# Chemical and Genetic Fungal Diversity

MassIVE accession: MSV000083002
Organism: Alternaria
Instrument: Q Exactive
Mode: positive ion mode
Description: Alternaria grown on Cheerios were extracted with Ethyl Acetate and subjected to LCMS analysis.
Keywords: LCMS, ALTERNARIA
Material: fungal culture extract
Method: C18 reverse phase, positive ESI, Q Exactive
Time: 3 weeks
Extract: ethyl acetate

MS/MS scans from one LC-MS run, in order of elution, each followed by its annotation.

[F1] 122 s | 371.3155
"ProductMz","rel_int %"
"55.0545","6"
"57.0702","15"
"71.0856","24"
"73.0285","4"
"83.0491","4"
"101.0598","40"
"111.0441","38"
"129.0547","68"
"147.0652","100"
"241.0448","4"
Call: Neutral formula C22H42O4 ([M+H]+); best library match Di(2-ethylhexyl) adipate, SMILES C(CC)CC(CC)COC(=O)CCCCC(=O)OCC(CC)CCCC. Compound class: Lipids and lipid-like molecules / Fatty Acyls.
Assigned peaks: 55.0545: C4H7+ | 57.0702: C4H9+ | 71.0856: C5H11+ | 101.0598: C5H9O2+ | 111.0441: C6H7O2+ | 129.0547: C6H9O3+ | 147.0652: C6H11O4+

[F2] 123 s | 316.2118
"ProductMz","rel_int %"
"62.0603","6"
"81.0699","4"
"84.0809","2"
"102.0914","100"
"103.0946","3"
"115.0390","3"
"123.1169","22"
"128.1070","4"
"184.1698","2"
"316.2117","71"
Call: C16H30NO5+; most likely C16H29NO5 as [M+H]+. No structure assigned. Class: Fatty Acyls.
Assigned peaks: 62.0603: C2H8NO+ | 81.0699: C6H9+ | 102.0914: C5H12NO+ | 123.1169: C9H15+ | 316.2117: C16H30NO5+ precursor
Possible structures for C16H29NO5 [M+H]+ (probability): COC(=O)CCC(=O)OCCN1C(C)(C)CC(O)CC1(C)C 0.11 | CC1(C)CC(OC(=O)CCCC(=O)O)CC(C)(C)N1CCO (in silico) 0.03 | COC(=O)CCC(=O)OC1CC(C)(C)N(CCO)C(C)(C)C1 (in silico) 0.03 | not listed 0.83

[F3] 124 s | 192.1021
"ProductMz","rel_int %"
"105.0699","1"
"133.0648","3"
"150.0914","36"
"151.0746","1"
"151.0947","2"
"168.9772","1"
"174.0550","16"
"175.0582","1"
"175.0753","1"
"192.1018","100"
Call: Ion formula C11H14NO2+; adduct and structure open.
Assigned peaks: 133.0648: C9H9O+ | 150.0914: C9H12NO+ | 192.1018: C11H14NO2+ precursor

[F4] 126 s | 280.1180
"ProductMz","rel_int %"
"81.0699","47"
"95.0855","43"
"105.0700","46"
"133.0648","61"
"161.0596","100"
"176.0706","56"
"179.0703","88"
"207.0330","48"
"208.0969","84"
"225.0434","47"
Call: Ion formula C14H18NO5+; adduct and structure open.
Assigned peaks: 81.0699: C6H9+ | 95.0855: C7H11+ | 105.0700: C8H9+ | 133.0648: C9H9O+ | 161.0596: C10H9O2+ | 176.0706: C10H10NO2+ | 179.0703: C10H11O3+ | 208.0969: C11H14NO3+
Possible structures (probability): C=C1C(O)C2(C(=O)N1OC)C(=CCC)C=CC(=O)C2O as [M+H]+ 0.32 | CCC=C1C=CC(=O)C(O)C12C(=O)N(OC)C1(C)OC21 as [M+H]+ 0.08 | CC=CC1C=CC(=O)C(O)C12C(=O)N(OC)C(C)(O)C2O as [M+H-H2O]+ 0.04 | not listed 0.56

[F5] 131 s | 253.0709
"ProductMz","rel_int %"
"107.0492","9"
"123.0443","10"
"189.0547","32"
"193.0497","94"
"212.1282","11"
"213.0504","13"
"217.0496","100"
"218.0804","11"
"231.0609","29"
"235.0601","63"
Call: C12H13O6+; most likely C12H12O6 as [M+H]+. No structure assigned.
Assigned peaks: 107.0492: C7H7O+ | 123.0443: C7H7O2+ | 189.0547: C11H9O3+ | 193.0497: C10H9O4+ | 217.0496: C12H9O4+ | 235.0601: C12H11O5+
Possible structures for C12H12O6 [M+H]+ (probability): CC1(O)CC(=O)c2c(CC(=O)O)cc(O)cc2O1 (in silico) 0.12 | not listed 0.88

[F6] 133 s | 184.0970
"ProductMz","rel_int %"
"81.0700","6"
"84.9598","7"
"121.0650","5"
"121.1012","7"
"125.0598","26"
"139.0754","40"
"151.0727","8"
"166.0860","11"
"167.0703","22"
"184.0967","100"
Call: Ion formula C9H14NO3+; adduct and structure open.
Assigned peaks: 81.0700: C6H9+ | 121.0650: C8H9O+ | 125.0598: C7H9O2+ | 139.0754: C8H11O2+ | 166.0860: C9H12NO2+ | 167.0703: C9H11O3+ | 184.0967: C9H14NO3+ precursor

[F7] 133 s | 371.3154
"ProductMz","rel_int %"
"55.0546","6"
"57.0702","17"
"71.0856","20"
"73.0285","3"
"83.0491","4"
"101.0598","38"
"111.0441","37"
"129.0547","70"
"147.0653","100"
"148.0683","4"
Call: Putatively Di(2-ethylhexyl) adipate (C22H42O4, [M+H]+): O(CC(CC)CCCC)C(=O)CCCCC(=O)OCC(CC)CCCC. Compound class: Lipids and lipid-like molecules / Fatty Acyls.
Assigned peaks: 55.0546: C4H7+ | 57.0702: C4H9+ | 71.0856: C5H11+ | 101.0598: C5H9O2+ | 111.0441: C6H7O2+ | 129.0547: C6H9O3+ | 147.0653: C6H11O4+

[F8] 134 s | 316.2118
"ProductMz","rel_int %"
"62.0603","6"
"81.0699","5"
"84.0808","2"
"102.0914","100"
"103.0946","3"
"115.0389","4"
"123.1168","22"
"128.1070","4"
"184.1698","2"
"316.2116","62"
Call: C16H30NO5+; most likely C16H29NO5 as [M+H]+. No structure assigned. Class: Fatty Acyls.
Assigned peaks: 62.0603: C2H8NO+ | 81.0699: C6H9+ | 102.0914: C5H12NO+ | 123.1168: C9H15+ | 316.2116: C16H30NO5+ precursor
Possible structures for C16H29NO5 [M+H]+ (probability): COC(=O)CCC(=O)OCCN1C(C)(C)CC(O)CC1(C)C 0.11 | CC1(C)CC(OC(=O)CCCC(=O)O)CC(C)(C)N1CCO (in silico) 0.03 | COC(=O)CCC(=O)OC1CC(C)(C)N(CCO)C(C)(C)C1 (in silico) 0.03 | not listed 0.83

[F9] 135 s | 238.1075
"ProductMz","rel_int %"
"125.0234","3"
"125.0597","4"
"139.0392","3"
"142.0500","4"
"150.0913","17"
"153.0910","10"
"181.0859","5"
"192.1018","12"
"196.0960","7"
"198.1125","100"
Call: C12H16NO4+; most likely C12H15NO4 as [M+H]+. No structure assigned. Class: Carboxylic acids and derivatives.
Assigned peaks: 150.0913: C9H12NO+ | 153.0910: C9H13O2+ | 181.0859: C10H13O3+ | 192.1018: C11H14NO2+ | 196.0960: C10H14NO3+

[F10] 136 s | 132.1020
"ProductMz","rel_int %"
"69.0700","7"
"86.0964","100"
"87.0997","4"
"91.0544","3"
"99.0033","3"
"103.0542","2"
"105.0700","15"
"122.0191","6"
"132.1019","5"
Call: C6H14NO2+; most likely C6H13NO2 as [M+H]+. No structure assigned. Class: Carboxylic acids and derivatives.
Assigned peaks: 69.0700: C5H9+ | 86.0964: C5H12N+ | 132.1019: C6H14NO2+ precursor
Possible structures for C6H13NO2 [M+H]+ (probability): Leucine, CC(C)CC(N)C(=O)O 0.15 | Isoleucine, CCC(C)C(N)C(=O)O 0.04 | Norleucine, CCCCC(N)C(=O)O 0.04 | not listed 0.77

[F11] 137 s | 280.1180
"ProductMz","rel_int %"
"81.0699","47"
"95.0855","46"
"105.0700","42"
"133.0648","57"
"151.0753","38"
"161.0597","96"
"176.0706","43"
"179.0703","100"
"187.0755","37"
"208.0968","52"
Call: Ion formula C14H18NO5+; adduct and structure open.
Assigned peaks: 81.0699: C6H9+ | 95.0855: C7H11+ | 105.0700: C8H9+ | 133.0648: C9H9O+ | 151.0753: C9H11O2+ | 161.0597: C10H9O2+ | 176.0706: C10H10NO2+ | 179.0703: C10H11O3+ | 187.0755: C12H11O2+ | 208.0968: C11H14NO3+
Possible structures (probability): C=C1C(O)C2(C(=O)N1OC)C(=CCC)C=CC(=O)C2O as [M+H]+ 0.32 | CCC=C1C=CC(=O)C(O)C12C(=O)N(OC)C1(C)OC21 as [M+H]+ 0.08 | CC=CC1C=CC(=O)C(O)C12C(=O)N(OC)C(C)(O)C2O as [M+H-H2O]+ 0.04 | not listed 0.56

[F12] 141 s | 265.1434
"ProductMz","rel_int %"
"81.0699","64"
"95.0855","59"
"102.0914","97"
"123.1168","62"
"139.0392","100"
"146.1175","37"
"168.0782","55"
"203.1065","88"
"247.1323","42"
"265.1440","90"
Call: C15H21O4+; most likely C15H20O4 as [M+H]+. No structure assigned.
Assigned peaks: 81.0699: C6H9+ | 95.0855: C7H11+ | 123.1168: C9H15+ | 139.0392: C7H7O3+ | 168.0782: C9H12O3+• | 203.1065: C13H15O2+ | 247.1323: C15H19O3+ | 265.1440: C15H21O4+ precursor

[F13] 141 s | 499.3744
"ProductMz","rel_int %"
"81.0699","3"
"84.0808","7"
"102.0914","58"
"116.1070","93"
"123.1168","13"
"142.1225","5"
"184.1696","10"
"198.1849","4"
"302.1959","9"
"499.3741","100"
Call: C27H51N2O6+; most likely C27H50N2O6 as [M+H]+. No structure assigned.
Assigned peaks: 84.0808: C5H10N+ | 102.0914: C5H12NO+ | 116.1070: C6H14NO+ | 123.1168: C9H15+ | 142.1225: C8H16NO+ | 184.1696: C11H22NO+ | 198.1849: C12H24NO+ | 302.1959: C15H28NO5+ | 499.3741: C27H51N2O6+ precursor

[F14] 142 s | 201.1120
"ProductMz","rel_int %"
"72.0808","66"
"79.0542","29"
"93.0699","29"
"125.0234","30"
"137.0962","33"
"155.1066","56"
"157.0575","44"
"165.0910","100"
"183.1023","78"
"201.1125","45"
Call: C10H17O4+; most likely C10H16O4 as [M+H]+. No structure assigned.
Assigned peaks: 79.0542: C6H7+ | 93.0699: C7H9+ | 137.0962: C9H13O+ | 155.1066: C9H15O2+ | 165.0910: C10H13O2+ | 183.1023: C10H15O3+ | 201.1125: C10H17O4+ precursor

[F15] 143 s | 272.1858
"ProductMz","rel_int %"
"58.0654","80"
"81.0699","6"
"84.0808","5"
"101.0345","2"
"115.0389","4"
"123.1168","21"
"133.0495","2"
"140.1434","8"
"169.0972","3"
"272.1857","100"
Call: C14H26NO4+; most likely C14H25NO4 as [M+H]+. No structure assigned. Class: Fatty Acyls.
Assigned peaks: 58.0654: C3H8N+ | 81.0699: C6H9+ | 84.0808: C5H10N+ | 115.0389: C5H7O3+ | 123.1168: C9H15+ | 140.1434: C9H18N+ | 272.1857: C14H26NO4+ precursor
Possible structures for C14H25NO4 [M+H]+ (probability): COC(=O)CCC(=O)OC1CC(C)(C)NC(C)(C)C1 0.25 | CC1(C)CC(OC(=O)CCCC(=O)O)CC(C)(C)N1 0.23 | CC(CC(=O)OC1CC(C)(C)NC(C)(C)C1)C(=O)O 0.04 | not listed 0.48

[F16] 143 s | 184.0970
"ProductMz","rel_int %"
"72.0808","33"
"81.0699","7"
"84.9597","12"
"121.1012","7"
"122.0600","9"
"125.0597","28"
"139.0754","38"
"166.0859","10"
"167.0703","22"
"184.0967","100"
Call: C9H14NO3+; most likely C9H13NO3 as [M+H]+. No structure assigned.
Assigned peaks: 72.0808: C4H10N+ | 81.0699: C6H9+ | 122.0600: C7H8NO+ | 125.0597: C7H9O2+ | 139.0754: C8H11O2+ | 166.0859: C9H12NO2+ | 167.0703: C9H11O3+ | 184.0967: C9H14NO3+ precursor
Possible structures for C9H13NO3 [M+H]+ (probability): 3-Aipta, CC(=O)C1=C(O)C(C(C)C)NC1=O 0.19 | not listed 0.81

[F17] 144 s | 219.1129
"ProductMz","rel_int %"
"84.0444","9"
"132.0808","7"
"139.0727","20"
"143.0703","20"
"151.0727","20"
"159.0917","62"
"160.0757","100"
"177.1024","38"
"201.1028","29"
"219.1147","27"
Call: C12H15N2O2+; most likely C12H14N2O2 as [M+H]+. No structure assigned. Class: Indoles and derivatives.
Assigned peaks: 84.0444: C4H6NO+ | 132.0808: C9H10N+ | 159.0917: C10H11N2+ | 160.0757: C10H10NO+ | 177.1024: C10H13N2O+ | 201.1028: C12H13N2O+ | 219.1147: C12H15N2O2+ precursor

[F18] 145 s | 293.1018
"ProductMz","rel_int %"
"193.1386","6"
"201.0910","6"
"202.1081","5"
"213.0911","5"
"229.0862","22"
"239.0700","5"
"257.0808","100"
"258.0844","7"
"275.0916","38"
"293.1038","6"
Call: Tentative: Altenuene (C15H16O6, [M+H]+), COc1cc(O)c2c(c1)C1=CC(O)C(O)CC1(C)OC2=O, or a close isomer. Compound class: Organoheterocyclic compounds / Benzopyrans.
Assigned peaks: 213.0911: C14H13O2+ | 229.0862: C14H13O3+ | 239.0700: C15H11O3+ | 257.0808: C15H13O4+ | 275.0916: C15H15O5+ | 293.1038: C15H17O6+ precursor

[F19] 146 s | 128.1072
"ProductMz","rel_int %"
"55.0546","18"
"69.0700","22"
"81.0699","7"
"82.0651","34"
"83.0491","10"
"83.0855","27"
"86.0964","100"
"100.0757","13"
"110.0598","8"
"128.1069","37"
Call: Ion formula C7H14NO+; adduct and structure open.
Assigned peaks: 55.0546: C4H7+ | 69.0700: C5H9+ | 81.0699: C6H9+ | 82.0651: C5H8N+ | 83.0491: C5H7O+ | 83.0855: C6H11+ | 86.0964: C5H12N+ | 100.0757: C5H10NO+ | 128.1069: C7H14NO+ precursor
Possible structures (probability): 3-Amino-5-methylhexanoic acid, CC(C)CC(N)CC(=O)O as [M+H-H2O]+ 0.24 | 4-butylazetidin-2-one, CCCCC1CC(=O)N1 as [M+H]+ 0.05 | 3-Amino-4-methylhexanoic acid, CCC(C)C(N)CC(=O)O as [M+H-H2O]+ 0.04 | 4-(2-methylpropyl)azetidin-2-one, CC(C)CC1CC(=O)N1 as [M+H]+ 0.03 | not listed 0.64

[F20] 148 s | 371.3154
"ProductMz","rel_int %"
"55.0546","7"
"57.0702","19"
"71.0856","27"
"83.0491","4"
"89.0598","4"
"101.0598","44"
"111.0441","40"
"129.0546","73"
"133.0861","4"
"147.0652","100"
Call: Level 2: Di(2-ethylhexyl) adipate | C22H42O4 | [M+H]+ | CCCCC(CC)COC(=O)CCCCC(=O)OCC(CC)CCCC. Compound class: Fatty Acyls.
Assigned peaks: 55.0546: C4H7+ | 57.0702: C4H9+ | 71.0856: C5H11+ | 101.0598: C5H9O2+ | 111.0441: C6H7O2+ | 129.0546: C6H9O3+ | 147.0652: C6H11O4+

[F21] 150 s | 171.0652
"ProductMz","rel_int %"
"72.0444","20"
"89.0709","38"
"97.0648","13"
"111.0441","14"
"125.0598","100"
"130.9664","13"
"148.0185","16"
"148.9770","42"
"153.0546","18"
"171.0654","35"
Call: C8H11O4+; most likely C8H10O4 as [M+H]+. No structure assigned.
Assigned peaks: 97.0648: C6H9O+ | 111.0441: C6H7O2+ | 125.0598: C7H9O2+ | 153.0546: C8H9O3+ | 171.0654: C8H11O4+ precursor
Possible structures for C8H10O4 [M+H]+ (probability): Penicillic acid, C=C(C)C(=O)C(=CC(=O)O)OC 0.15 | 5-hydroxy-4-methoxy-5-prop-1-en-2-ylfuran-2-one, C=C(C)C1(O)OC(=O)C=C1OC 0.06 | not listed 0.79

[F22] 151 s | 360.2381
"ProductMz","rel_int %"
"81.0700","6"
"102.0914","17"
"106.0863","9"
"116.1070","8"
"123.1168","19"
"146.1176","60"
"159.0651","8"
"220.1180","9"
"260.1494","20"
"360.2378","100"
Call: C18H34NO6+; most likely C18H33NO6 as [M+H]+. No structure assigned.
Assigned peaks: 81.0700: C6H9+ | 102.0914: C5H12NO+ | 106.0863: C4H12NO2+ | 116.1070: C6H14NO+ | 123.1168: C9H15+ | 146.1176: C7H16NO2+ | 159.0651: C7H11O4+ | 220.1180: C9H18NO5+ | 260.1494: C12H22NO5+ | 360.2378: C18H34NO6+ precursor
Possible structures for C18H33NO6 [M+H]+ (probability): COC(=O)CCC(=O)OC1CC(C)(C)N(OCC(C)(C)O)C(C)(C)C1 0.04 | CC(C)(O)CON1C(C)(C)CC(OC(=O)CCCC(=O)O)CC1(C)C 0.03 | CC1(C)CC(O)CC(C)(C)N1CCOCCOC(=O)CCCC(=O)O (in silico) 0.03 | not listed 0.90

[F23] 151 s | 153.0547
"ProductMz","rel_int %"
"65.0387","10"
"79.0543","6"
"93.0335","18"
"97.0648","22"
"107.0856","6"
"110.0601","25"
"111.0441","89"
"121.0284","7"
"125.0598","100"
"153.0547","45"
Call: Ion formula C8H9O3+; adduct and structure open.
Assigned peaks: 65.0387: C5H5+ | 79.0543: C6H7+ | 93.0335: C6H5O+ | 97.0648: C6H9O+ | 111.0441: C6H7O2+ | 121.0284: C7H5O2+ | 125.0598: C7H9O2+ | 153.0547: C8H9O3+ precursor

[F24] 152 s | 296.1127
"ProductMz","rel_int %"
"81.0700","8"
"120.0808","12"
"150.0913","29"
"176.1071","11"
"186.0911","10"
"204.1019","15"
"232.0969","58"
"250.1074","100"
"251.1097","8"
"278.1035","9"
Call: C14H18NO6+; most likely C14H17NO6 as [M+H]+. No structure assigned.
Assigned peaks: 81.0700: C6H9+ | 120.0808: C8H10N+ | 150.0913: C9H12NO+ | 176.1071: C11H14NO+ | 186.0911: C12H12NO+ | 204.1019: C12H14NO2+ | 232.0969: C13H14NO3+ | 250.1074: C13H16NO4+

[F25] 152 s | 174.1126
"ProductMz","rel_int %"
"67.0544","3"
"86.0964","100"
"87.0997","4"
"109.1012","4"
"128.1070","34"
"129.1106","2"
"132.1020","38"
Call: [M+H]+, C8H15NO3, CC(=O)NC(CC(C)C)C(=O)O, N-acetyl-l-leucine [level 2] Could also be N-Acetyl-D-allo-isoleucine (CCC(C)C(N=C(C)O)C(=O)O). (Organic acids and derivatives > Carboxylic acids and derivatives).
Assigned peaks: 86.0964: C5H12N+ | 128.1070: C7H14NO+ | 132.1020: C6H14NO2+

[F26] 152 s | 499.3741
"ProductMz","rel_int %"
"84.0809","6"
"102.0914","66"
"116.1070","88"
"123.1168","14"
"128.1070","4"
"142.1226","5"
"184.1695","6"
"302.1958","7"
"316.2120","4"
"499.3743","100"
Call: C27H51N2O6+; most likely C27H50N2O6 as [M+H]+. No structure assigned.
Assigned peaks: 84.0809: C5H10N+ | 102.0914: C5H12NO+ | 116.1070: C6H14NO+ | 123.1168: C9H15+ | 128.1070: C7H14NO+ | 142.1226: C8H16NO+ | 184.1695: C11H22NO+ | 302.1958: C15H28NO5+ | 316.2120: C16H30NO5+ | 499.3743: C27H51N2O6+ precursor

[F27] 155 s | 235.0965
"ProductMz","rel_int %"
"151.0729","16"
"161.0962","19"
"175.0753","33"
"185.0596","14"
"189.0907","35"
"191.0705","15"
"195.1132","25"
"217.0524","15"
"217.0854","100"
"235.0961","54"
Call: C13H15O4+; most likely C13H14O4 as [M+H]+. No structure assigned.
Assigned peaks: 161.0962: C11H13O+ | 175.0753: C11H11O2+ | 185.0596: C12H9O2+ | 189.0907: C12H13O2+ | 191.0705: C11H11O3+ | 217.0854: C13H13O3+ | 235.0961: C13H15O4+ precursor

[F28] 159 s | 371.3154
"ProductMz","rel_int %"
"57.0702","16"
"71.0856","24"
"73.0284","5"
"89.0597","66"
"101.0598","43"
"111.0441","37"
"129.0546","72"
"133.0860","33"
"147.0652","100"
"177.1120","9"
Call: Level 3: C22H42O4 | [M+H]+ | Di(2-ethylhexyl) adipate or isomer | CCCCC(CC)COC(=O)CCCCC(=O)OCC(CC)CCCC. (Lipids and lipid-like molecules > Fatty Acyls).
Assigned peaks: 57.0702: C4H9+ | 71.0856: C5H11+ | 101.0598: C5H9O2+ | 111.0441: C6H7O2+ | 129.0546: C6H9O3+ | 147.0652: C6H11O4+

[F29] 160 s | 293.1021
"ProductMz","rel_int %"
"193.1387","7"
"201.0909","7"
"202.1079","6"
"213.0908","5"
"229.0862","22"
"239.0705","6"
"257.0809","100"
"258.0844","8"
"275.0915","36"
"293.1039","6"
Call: Level 3: C15H16O6 | [M+H]+ | Altenuene or isomer | COc1cc(O)c2c(c1)C1=CC(O)C(O)CC1(C)OC2=O. (Benzopyrans).
Assigned peaks: 201.0909: C13H13O2+ | 213.0908: C14H13O2+ | 229.0862: C14H13O3+ | 239.0705: C15H11O3+ | 257.0809: C15H13O4+ | 275.0915: C15H15O5+ | 293.1039: C15H17O6+ precursor

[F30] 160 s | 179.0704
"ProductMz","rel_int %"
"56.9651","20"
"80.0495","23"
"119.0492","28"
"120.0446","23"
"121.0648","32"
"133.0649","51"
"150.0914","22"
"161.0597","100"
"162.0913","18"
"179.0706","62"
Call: C10H11O3+; most likely C10H10O3 as [M+H]+. No structure assigned.
Assigned peaks: 119.0492: C8H7O+ | 121.0648: C8H9O+ | 133.0649: C9H9O+ | 161.0597: C10H9O2+ | 179.0706: C10H11O3+ precursor

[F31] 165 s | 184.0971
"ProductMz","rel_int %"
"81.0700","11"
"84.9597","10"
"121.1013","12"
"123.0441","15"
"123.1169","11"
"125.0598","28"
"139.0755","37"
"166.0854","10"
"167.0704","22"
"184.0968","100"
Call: C9H14NO3+; most likely C9H13NO3 as [M+H]+. No structure assigned.
Assigned peaks: 81.0700: C6H9+ | 123.0441: C7H7O2+ | 125.0598: C7H9O2+ | 139.0755: C8H11O2+ | 166.0854: C9H12NO2+ | 167.0704: C9H11O3+ | 184.0968: C9H14NO3+ precursor
Possible structures for C9H13NO3 [M+H]+ (probability): 3-Aipta, CC(=O)C1=C(O)C(C(C)C)NC1=O 0.20 | not listed 0.80

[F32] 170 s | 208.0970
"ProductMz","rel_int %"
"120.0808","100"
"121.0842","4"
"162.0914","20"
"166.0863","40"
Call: Level 2: N-acetylphenylalanine | C11H13NO3 | [M+H]+ | CC(=O)NC(Cc1ccccc1)C(=O)O. Class: Carboxylic acids and derivatives.
Assigned peaks: 120.0808: C8H10N+ phenylalanine immonium | 162.0914: C10H12NO+ | 166.0863: C9H12NO2+

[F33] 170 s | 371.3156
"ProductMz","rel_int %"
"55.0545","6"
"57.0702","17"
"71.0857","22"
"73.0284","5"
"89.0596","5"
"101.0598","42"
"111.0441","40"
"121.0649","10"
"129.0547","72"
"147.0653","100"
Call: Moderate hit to Di(2-ethylhexyl) adipate, CCCCC(CC)COC(=O)CCCCC(=O)OCC(CC)CCCC; C22H42O4 as [M+H]+. The formula is firmer than the structure. Belongs to Fatty Acyls.
Assigned peaks: 55.0545: C4H7+ | 57.0702: C4H9+ | 71.0857: C5H11+ | 101.0598: C5H9O2+ | 111.0441: C6H7O2+ | 129.0547: C6H9O3+ | 147.0653: C6H11O4+

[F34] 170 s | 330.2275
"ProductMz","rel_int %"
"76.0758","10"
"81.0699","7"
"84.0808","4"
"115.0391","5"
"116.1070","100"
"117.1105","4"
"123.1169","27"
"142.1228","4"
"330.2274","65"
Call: C17H32NO5+; most likely C17H31NO5 as [M+H]+. No structure assigned. Class: Fatty Acyls.
Assigned peaks: 76.0758: C3H10NO+ | 81.0699: C6H9+ | 115.0391: C5H7O3+ | 116.1070: C6H14NO+ | 123.1169: C9H15+ | 142.1228: C8H16NO+ | 330.2274: C17H32NO5+ precursor
Possible structures for C17H31NO5 [M+H]+ (probability): COCCN1C(C)(C)CC(OC(=O)CCCC(=O)O)CC1(C)C (in silico) 0.09 | COCCN1C(C)(C)CC(OC(=O)CCC(=O)OC)CC1(C)C (in silico) 0.06 | not listed 0.85

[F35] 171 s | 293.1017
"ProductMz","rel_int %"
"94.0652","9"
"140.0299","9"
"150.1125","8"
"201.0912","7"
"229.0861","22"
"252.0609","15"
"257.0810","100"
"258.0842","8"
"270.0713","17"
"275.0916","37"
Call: [M+H]+ of C15H16O6. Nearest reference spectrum Altenuene, COc1cc(O)c2c(c1)C1=CC(O)C(O)CC1(C)OC2=O; the fit is partial, so an isomer is as likely. (Benzopyrans).
Assigned peaks: 201.0912: C13H13O2+ | 229.0861: C14H13O3+ | 257.0810: C15H13O4+ | 275.0916: C15H15O5+

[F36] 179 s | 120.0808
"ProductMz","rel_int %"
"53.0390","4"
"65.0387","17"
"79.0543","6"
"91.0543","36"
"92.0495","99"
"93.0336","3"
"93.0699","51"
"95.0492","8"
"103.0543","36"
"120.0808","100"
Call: Ion formula C8H10N+; adduct and structure open.
Assigned peaks: 53.0390: C4H5+ | 65.0387: C5H5+ | 79.0543: C6H7+ | 91.0543: C7H7+ | 92.0495: C6H6N+ | 93.0699: C7H9+ | 103.0543: C8H7+ | 120.0808: C8H10N+ precursor

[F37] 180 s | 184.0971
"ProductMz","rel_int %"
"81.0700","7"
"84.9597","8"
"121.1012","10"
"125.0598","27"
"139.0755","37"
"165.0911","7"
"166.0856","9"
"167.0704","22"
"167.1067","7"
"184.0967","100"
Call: Ion formula C9H14NO3+; adduct and structure open.
Assigned peaks: 81.0700: C6H9+ | 125.0598: C7H9O2+ | 139.0755: C8H11O2+ | 166.0856: C9H12NO2+ | 167.0704: C9H11O3+ | 184.0967: C9H14NO3+ precursor

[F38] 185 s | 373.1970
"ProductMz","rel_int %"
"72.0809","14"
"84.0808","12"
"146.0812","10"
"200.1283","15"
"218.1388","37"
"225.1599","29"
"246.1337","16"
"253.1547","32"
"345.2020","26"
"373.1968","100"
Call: C17H29N2O7+; most likely C17H28N2O7 as [M+H]+. No structure assigned.
Assigned peaks: 72.0809: C4H10N+ | 84.0808: C5H10N+ | 146.0812: C6H12NO3+ | 200.1283: C10H18NO3+ | 218.1388: C10H20NO4+ | 225.1599: C12H21N2O2+ | 246.1337: C11H20NO5+ | 253.1547: C13H21N2O3+ | 345.2020: C16H29N2O6+ | 373.1968: C17H29N2O7+ precursor
